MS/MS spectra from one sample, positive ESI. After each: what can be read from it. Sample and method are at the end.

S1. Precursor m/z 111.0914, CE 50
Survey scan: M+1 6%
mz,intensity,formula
42.0338,1,C2H4N+ (C4H7N lost)
43.0540,1,
70.0651,19,C4H8N+ (C2H3N lost)
111.0916,100,C6H11N2+ (precursor)
Interpretation: The ion is C6H11N2+. (p = 0.99). Retention time: 437 s.

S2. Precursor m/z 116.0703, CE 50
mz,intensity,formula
70.0651,100,C4H8N+ pyrrolinium (proline/pyrrolidine immonium)
72.0808,38,C4H10N+ (CO2 lost)
73.0841,18,
116.0709,28,C5H10NO2+ (precursor)
Interpretation: C5H9NO2, seen as [M+H]+; assigned to Proline, O=C(O)C1CCCN1. (p = 0.95). Retention time: 437 s.
Structure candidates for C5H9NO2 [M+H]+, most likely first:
  Proline, O=C(O)C1CCCN1: 0.95
  something else: 0.05

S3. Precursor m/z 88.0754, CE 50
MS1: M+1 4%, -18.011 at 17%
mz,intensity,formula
43.0178,17,C2H3O+ (C2H7N lost)
50.0546,8,
70.0649,53,C4H8N+ (H2O lost)
71.0490,9,C4H7O+ (NH3 lost)
88.0756,100,C4H10NO+ (precursor)
Interpretation: Ion C4H10NO+, likely [M+H]+ of C4H9NO; structure open. (p = 0.95). Retention time: 438 s.
Structure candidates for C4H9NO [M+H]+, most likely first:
  3-aminobutan-2-one, CC(=O)C(C)N: 0.12
  4-iminobutan-2-ol, CC(O)CC=N: 0.03
  something else: 0.85

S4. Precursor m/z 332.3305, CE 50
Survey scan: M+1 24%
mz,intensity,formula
57.0696,2,
58.0651,44,C3H8N+
91.0541,100,C7H7+
240.2684,26,C16H34N+ (C7H8 lost)
293.8725,1,
332.3307,90,C23H42N+ (precursor)
Interpretation: The ion is C23H42N+. (p = 1.00). Retention time: 439 s.

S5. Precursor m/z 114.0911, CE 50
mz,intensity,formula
44.0493,100,C2H6N+ (C4H6O lost)
72.0807,40,C4H10N+ (C2H2O lost)
114.0915,70,C6H12NO+ (precursor)
Interpretation: The ion is C6H12NO+. (p = 0.96). Retention time: 440 s.

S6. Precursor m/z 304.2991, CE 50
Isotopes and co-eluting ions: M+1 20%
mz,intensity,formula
58.0650,35,C3H8N+
91.0541,100,C7H7+
212.2375,24,C14H30N+ (C7H8 lost)
234.0534,2,
304.2996,76,C21H38N+ (precursor)
Interpretation: Benzododecinium, CCCCCCCCCCCC[N+](C)(C)Cc1ccccc1 or a close isomer (C21H38N, [M]+). Class: Benzene and substituted derivatives. (p = 0.97). Retention time: 441 s.
Structure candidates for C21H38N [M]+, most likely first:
  Benzododecinium, CCCCCCCCCCCC[N+](C)(C)Cc1ccccc1: 0.97
  something else: 0.03

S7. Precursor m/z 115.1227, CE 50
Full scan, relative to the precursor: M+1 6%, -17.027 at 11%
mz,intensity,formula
55.0542,29,C4H7+ (C2H8N2 lost)
55.8963,6,
70.0651,6,C4H8N+ (C2H7N lost)
72.0807,100,C4H10N+ (C2H5N lost)
87.0920,7,C4H11N2+ (C2H4 lost)
115.1233,9,C6H15N2+ (precursor)
Interpretation: Ion C6H15N2+, likely [M+H]+ of C6H14N2; structure open. (p = 0.74). Retention time: 441 s.
Structure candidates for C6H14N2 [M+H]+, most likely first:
  2,4,5-trimethylimidazolidine, CC1NC(C)C(C)N1: 0.05
  2-methyl-1,3-diazepane, CC1NCCCCN1: 0.04
  N'-ethenylbutane-1,4-diamine, C=CNCCCCN: 0.04
  2-(aziridin-1-yl)-2-methylpropan-1-amine, CC(C)(CN)N1CC1: 0.03
  something else: 0.84

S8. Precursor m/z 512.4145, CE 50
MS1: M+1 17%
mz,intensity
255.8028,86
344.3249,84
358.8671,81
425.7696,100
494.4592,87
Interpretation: Not annotated. Retention time: 441 s.

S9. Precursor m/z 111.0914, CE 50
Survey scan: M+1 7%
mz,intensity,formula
42.0338,1,C2H4N+ (C4H7N lost)
70.0650,17,C4H8N+ (C2H3N lost)
80.0395,1,
80.0951,1,
111.0915,100,C6H11N2+ (precursor)
Interpretation: The ion is C6H11N2+. (p = 0.99). Retention time: 442 s.

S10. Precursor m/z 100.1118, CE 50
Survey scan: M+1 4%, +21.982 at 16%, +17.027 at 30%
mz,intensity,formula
55.0542,34,C4H7+ (C2H7N lost)
72.9238,12,
83.0856,24,C6H11+ (NH3 lost)
84.8736,13,
100.1118,100,C6H14N+ (precursor)
Interpretation: The ion is C6H14N+. (p = 1.00). Retention time: 443 s.

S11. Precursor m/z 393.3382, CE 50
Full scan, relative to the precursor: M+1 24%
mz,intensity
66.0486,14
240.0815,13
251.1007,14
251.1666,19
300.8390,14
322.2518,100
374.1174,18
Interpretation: Unassigned. Retention time: 443 s.

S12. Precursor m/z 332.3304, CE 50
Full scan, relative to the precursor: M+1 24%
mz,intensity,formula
58.0650,34,C3H8N+
65.0383,1,
91.0541,100,C7H7+
98.9752,1,
144.0650,1,
240.2684,23,C16H34N+ (C7H8 lost)
332.3308,74,C23H42N+ (precursor)
Interpretation: The ion is C23H42N+. (p = 1.00). Retention time: 443 s.

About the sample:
Mass spectrometer: Thermo Orbitrap Exploris 240
Run type: blank
Title: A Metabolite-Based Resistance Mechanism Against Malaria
